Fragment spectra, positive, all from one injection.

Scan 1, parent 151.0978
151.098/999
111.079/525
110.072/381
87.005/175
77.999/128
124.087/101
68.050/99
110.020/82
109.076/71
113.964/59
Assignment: Composition C7H11N4+; not identified further. RT 1024 s.
Peak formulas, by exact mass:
68.050 C4H6N+ loss of C3H5N3
109.076 C6H9N2+ loss of CH2N2
110.072 C5H8N3+ loss of C2H3N
124.087 C6H10N3+ loss of HCN
151.098 C7H11N4+ precursor

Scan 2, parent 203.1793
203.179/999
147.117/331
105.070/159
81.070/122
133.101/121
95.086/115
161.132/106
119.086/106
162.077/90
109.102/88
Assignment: Composition C15H23+; not identified further. RT 1025 s.
Peak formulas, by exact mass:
81.070 C6H9+
95.086 C7H11+
105.070 C8H9+ loss of C7H14
109.102 C8H13+ loss of C7H10
119.086 C9H11+ loss of C6H12
133.101 C10H13+ loss of C5H10
147.117 C11H15+ loss of C4H8
161.132 C12H17+ loss of C3H6
203.179 C15H23+ precursor

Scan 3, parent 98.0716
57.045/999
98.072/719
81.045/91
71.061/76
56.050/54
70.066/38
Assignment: Composition C4H8N3+; not identified further. RT 1026 s.
Peak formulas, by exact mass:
56.050 C3H6N+ loss of CH2N2
57.045 C2H5N2+ loss of C2H3N
71.061 C3H7N2+ loss of HCN
81.045 C4H5N2+ loss of NH3
98.072 C4H8N3+ precursor

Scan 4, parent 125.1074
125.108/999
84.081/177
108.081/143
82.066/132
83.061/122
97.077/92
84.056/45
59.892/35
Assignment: Composition C7H13N2+; not identified further. RT 1026 s.
Peak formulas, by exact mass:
82.066 C5H8N+ loss of C2H5N
83.061 C4H7N2+ loss of C3H6
84.081 C5H10N+ loss of C2H3N
97.077 C5H9N2+ loss of C2H4
108.081 C7H10N+ loss of NH3
125.108 C7H13N2+ precursor

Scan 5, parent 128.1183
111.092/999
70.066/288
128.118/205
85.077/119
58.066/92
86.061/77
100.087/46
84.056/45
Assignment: Composition C6H14N3+; not identified further. RT 1026 s.
Peak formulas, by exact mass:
58.066 C3H8N+ loss of C3H6N2
70.066 C4H8N+ loss of C2H6N2
84.056 C3H6N3+ loss of C3H8
85.077 C4H9N2+ loss of C2H5N
100.087 C4H10N3+ loss of C2H4
111.092 C6H11N2+ loss of NH3
128.118 C6H14N3+ precursor
Possible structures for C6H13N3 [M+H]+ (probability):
(2-methyl-1,4,5,6-tetrahydropyrimidin-6-yl)methanamine, CC1=NCCC(CN)N1 12%
3-(3-aminopropylamino)propanenitrile, N#CCCNCCCN 6%
something else 82%

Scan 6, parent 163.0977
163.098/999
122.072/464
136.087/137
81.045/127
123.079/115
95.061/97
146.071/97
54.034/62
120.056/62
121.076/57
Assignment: Composition C8H11N4+; not identified further. RT 1026 s.
Peak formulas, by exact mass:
54.034 C3H4N+
81.045 C4H5N2+ loss of C4H6N2
95.061 C5H7N2+ loss of C3H4N2
120.056 C6H6N3+ loss of C2H5N
121.076 C7H9N2+ loss of CH2N2
122.072 C6H8N3+ loss of C2H3N
123.079 C6H9N3+•
136.087 C7H10N3+ loss of HCN
146.071 C8H8N3+ loss of NH3
163.098 C8H11N4+ precursor

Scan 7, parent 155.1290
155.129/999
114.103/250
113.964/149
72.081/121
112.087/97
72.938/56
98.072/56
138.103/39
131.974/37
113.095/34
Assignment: Composition C7H15N4+; not identified further. RT 1027 s.
Peak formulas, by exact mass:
72.081 C4H10N+ loss of C3H5N3
98.072 C4H8N3+ loss of C3H7N
112.087 C5H10N3+ loss of C2H5N
114.103 C5H12N3+ loss of C2H3N
138.103 C7H12N3+ loss of NH3
155.129 C7H15N4+ precursor

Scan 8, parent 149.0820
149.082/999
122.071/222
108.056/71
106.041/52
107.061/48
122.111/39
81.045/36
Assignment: Composition C7H9N4+; not identified further. RT 1029 s.
Peak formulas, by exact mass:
81.045 C4H5N2+ loss of C3H4N2
106.041 C5H4N3+ loss of C2H5N
107.061 C6H7N2+ loss of CH2N2
108.056 C5H6N3+ loss of C2H3N
122.071 C6H8N3+ loss of HCN
149.082 C7H9N4+ precursor

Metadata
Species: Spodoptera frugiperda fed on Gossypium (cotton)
Instrument: Q Exactive
Preparation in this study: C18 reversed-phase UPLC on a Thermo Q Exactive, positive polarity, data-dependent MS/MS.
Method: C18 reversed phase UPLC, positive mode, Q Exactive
Material: larval midgut content
Project: Massive Cotton pos gutcontent faeces
